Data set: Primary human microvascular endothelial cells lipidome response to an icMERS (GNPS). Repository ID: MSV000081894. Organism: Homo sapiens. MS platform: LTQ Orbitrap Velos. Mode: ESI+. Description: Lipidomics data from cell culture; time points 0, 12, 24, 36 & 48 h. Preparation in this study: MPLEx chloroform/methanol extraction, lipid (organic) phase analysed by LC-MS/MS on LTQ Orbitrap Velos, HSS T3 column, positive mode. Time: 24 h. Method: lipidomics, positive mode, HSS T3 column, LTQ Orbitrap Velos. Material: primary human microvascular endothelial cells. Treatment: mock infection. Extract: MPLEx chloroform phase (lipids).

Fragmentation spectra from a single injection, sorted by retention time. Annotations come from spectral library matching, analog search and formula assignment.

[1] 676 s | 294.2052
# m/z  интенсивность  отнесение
136.0757  3
161.0960  16  C11H13O+
165.0544  4  C9H9O3+
175.1104  4  C12H15O+
203.1063  40
221.1168  100  C13H17O3+
276.2308  3
277.1781  3  C17H25O3+
-> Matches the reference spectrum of Butoxycaine. Formula C17H27NO3, ion [M+H]+, structure CCCCOc1ccc(C(=O)OCCN(CC)CC)cc1. Ambiguous: dopamine-C9:0 (CCCCCCCCC(=O)NCCc1ccc(O)c(O)c1) fits too.

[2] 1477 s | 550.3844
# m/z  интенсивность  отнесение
104.1066  43  C5H14NO+
184.0731  100  C5H15NO4P+
258.1098  3
367.3200  3
532.3746  11  C28H55NO6P+
550.3852  21  C28H57NO7P+ (precursor)
-> Fragments are those of a lysophosphatidylcholine. Mass fits LPC 20:1, C28H56NO7P, as [M+H]+. Double-bond position and branching are not determined.

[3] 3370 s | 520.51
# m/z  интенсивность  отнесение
252.2684  11  C17H34N+
256.2635  2  C16H34NO+
264.2680  100  C18H34N+
282.2787  19  C18H36NO+
502.4977  4  C34H64NO+
520.5051  7  C34H66NO2+ (precursor)
-> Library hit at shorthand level: Cer 18:1;O2/16:0 | C34H67NO3 | [M+H-H2O]+. Class: ceramide.

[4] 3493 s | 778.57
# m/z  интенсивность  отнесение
91.0537  4  C7H7+
93.0694  6  C7H9+
95.0850  7  C7H11+
105.0695  5
107.0851  5  C8H11+
109.1008  4  C8H13+
119.0852  5  C9H11+
121.1008  7  C9H13+
131.0852  3
133.1008  5
135.1165  4  C10H15+
145.1008  2
147.1166  3
292.2993  11  C20H38N+
385.2723  3  C25H37O3+
386.2762  7
387.2801  5
389.3043  100  C25H41O3+
390.2758  20  C20H41NO4P+
-> C45H80NO7P, [M+H]+: PE O-40:6 or an isomer (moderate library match). Only the total of carbons and double bonds is known. Compound class: ether phosphatidylethanolamine.

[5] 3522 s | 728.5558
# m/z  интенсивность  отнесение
95.0851  4  C7H11+
97.1007  3  C7H13+
109.1009  4  C8H13+
121.1009  4  C9H13+
135.1166  4  C10H15+
149.1324  2
247.2416  2
265.2522  4  C18H33O+
292.2995  8  C20H38N+
337.2739  3
339.2886  100  C21H39O3+
364.2607  4
365.3045  23
390.2761  15
-> Level 3: C41H78NO7P | [M+H]+ | PE O-36:3 or isomer. Only the total of carbons and double bonds is known. (ether phosphatidylethanolamine)

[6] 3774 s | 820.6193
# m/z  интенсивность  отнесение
91.0538  9  C7H7+
93.0694  7  C7H9+
95.0850  7  C7H11+
105.0695  7  C8H9+
107.0851  5  C8H11+
109.1009  3
117.0695  3
119.0852  10  C9H11+
121.1009  5  C9H13+
124.9997  7  C2H6O4P+
129.0544  7  C6H9O3+
131.0853  5  C10H11+
133.1009  7  C10H13+
135.1167  3
145.1007  3
147.1165  3
184.0730  100  C5H15NO4P+
203.1791  7  C15H23+
361.2729  16  C23H37O3+
362.3774  24  C25H48N+
373.2412  3
460.3538  11  C25H51NO4P+
-> Lipid: PC O-40:6 (C48H86NO7P, [M+H]+). Only the total of carbons and double bonds is known.

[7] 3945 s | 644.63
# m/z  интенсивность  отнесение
250.2526  8  C17H32N+
252.2681  10  C17H34N+
262.2525  6  C18H32N+
264.2679  100  C18H34N+
266.2836  3
278.2836  22  C19H36N+
282.2785  19  C18H36NO+
296.2939  4
626.6207  5  C43H80NO+
644.6262  12  C43H82NO2+ (precursor)
-> Fragments are those of a ceramide. Mass fits Cer 18:1;O2/25:1, C43H83NO3, as [M+H-H2O]+.

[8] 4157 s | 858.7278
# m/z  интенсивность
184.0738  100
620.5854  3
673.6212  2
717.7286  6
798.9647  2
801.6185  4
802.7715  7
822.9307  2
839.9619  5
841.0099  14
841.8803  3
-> ether phosphatidylcholine; PC O-42:1; C50H100NO7P; [M+H]+.
